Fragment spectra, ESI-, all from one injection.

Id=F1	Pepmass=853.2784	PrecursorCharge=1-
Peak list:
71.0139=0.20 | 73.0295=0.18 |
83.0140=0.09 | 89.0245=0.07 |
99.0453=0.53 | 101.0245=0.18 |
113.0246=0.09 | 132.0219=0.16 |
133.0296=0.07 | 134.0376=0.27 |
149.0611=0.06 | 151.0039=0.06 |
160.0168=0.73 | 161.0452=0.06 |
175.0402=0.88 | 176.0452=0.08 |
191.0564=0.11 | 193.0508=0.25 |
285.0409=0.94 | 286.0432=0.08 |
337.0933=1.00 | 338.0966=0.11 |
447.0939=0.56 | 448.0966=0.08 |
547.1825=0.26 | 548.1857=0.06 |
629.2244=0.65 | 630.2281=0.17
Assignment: Composition C39H49O21-; not identified further. Collision energy 27.5.
Peaks:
m/z 629.2244 C32H37O13-
m/z 547.1825 C27H31O12-
m/z 447.0939 C21H19O11-
m/z 337.0933 C16H17O8-
m/z 285.0409 C15H9O6-
m/z 193.0508 C10H9O4-
m/z 191.0564 C7H11O6-
m/z 175.0402 C10H7O3-
m/z 161.0452 C6H9O5-
m/z 149.0611 C9H9O2-
m/z 134.0376 C8H6O2-•
m/z 133.0296 C8H5O2-
m/z 113.0246 C5H5O3-
m/z 101.0245 C4H5O3-
m/z 99.0453 C5H7O2-
m/z 89.0245 C3H5O3-
m/z 83.0140 C4H3O2-
m/z 73.0295 C3H5O2-
m/z 71.0139 C3H3O2-

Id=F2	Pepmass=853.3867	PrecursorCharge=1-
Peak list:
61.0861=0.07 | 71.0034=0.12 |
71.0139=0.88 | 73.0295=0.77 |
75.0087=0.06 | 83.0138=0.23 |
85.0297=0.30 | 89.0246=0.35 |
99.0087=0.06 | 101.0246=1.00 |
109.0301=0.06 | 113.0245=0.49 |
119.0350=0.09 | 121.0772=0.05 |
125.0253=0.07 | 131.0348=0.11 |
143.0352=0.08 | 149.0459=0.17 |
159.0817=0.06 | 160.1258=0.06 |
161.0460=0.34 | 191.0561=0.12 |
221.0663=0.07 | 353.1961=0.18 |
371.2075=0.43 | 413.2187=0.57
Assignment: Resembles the [M+HCOO]- spectrum of Dehydroadynerigenin beta-neritrioside (COC1CC(OC2CCC3(C)C(CCC45OC46CC=C(C4=CC(=O)OC4)C6(C)CCC35)C2)OC(C)C1OC1OC(COC2OC(CO)C(O)C(O)C2O)C(O)C(O)C1O, m/z 883.3969); the precursor differs by -CH2O. (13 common, 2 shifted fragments) Likely C41H60O16, observed as [M+HCOO]-. The link is tentative. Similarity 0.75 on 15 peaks. Collision energy 27.5.
Peaks:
m/z 221.0663 C8H13O7-
m/z 191.0561 C7H11O6-
m/z 161.0460 C6H9O5-
m/z 149.0459 C5H9O5-
m/z 143.0352 C6H7O4-
m/z 131.0348 C5H7O4-
m/z 125.0253 C6H5O3-
m/z 119.0350 C4H7O4-
m/z 113.0245 C5H5O3-
m/z 101.0246 C4H5O3-
m/z 99.0087 C4H3O3-
m/z 89.0246 C3H5O3-
m/z 85.0297 C4H5O2-
m/z 83.0138 C4H3O2-
m/z 73.0295 C3H5O2-
m/z 71.0139 C3H3O2-

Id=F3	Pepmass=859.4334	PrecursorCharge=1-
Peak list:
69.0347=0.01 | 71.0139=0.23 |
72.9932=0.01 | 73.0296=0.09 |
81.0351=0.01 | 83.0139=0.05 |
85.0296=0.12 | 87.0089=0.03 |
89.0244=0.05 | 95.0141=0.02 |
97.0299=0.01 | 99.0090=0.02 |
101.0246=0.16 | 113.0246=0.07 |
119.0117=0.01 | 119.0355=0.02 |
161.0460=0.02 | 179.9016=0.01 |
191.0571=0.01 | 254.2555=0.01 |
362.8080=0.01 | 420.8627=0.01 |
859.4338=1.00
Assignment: Composition C42H67O18-; not identified further. Collision energy 27.5.
Peaks:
m/z 859.4338 C42H67O18- precursor
m/z 161.0460 C6H9O5-
m/z 119.0355 C4H7O4-
m/z 113.0246 C5H5O3-
m/z 101.0246 C4H5O3-
m/z 99.0090 C4H3O3-
m/z 95.0141 C5H3O2-
m/z 89.0244 C3H5O3-
m/z 87.0089 C3H3O3-
m/z 85.0296 C4H5O2-
m/z 83.0139 C4H3O2-
m/z 73.0296 C3H5O2-
m/z 72.9932 C2HO3-
m/z 71.0139 C3H3O2-

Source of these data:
Species named by the depositors: Platycodon grandiflorus
MS platform: Q Exactive
Study: Reference metabolome of Platycodon grandiflorus, several tissues, redundant spectra removed
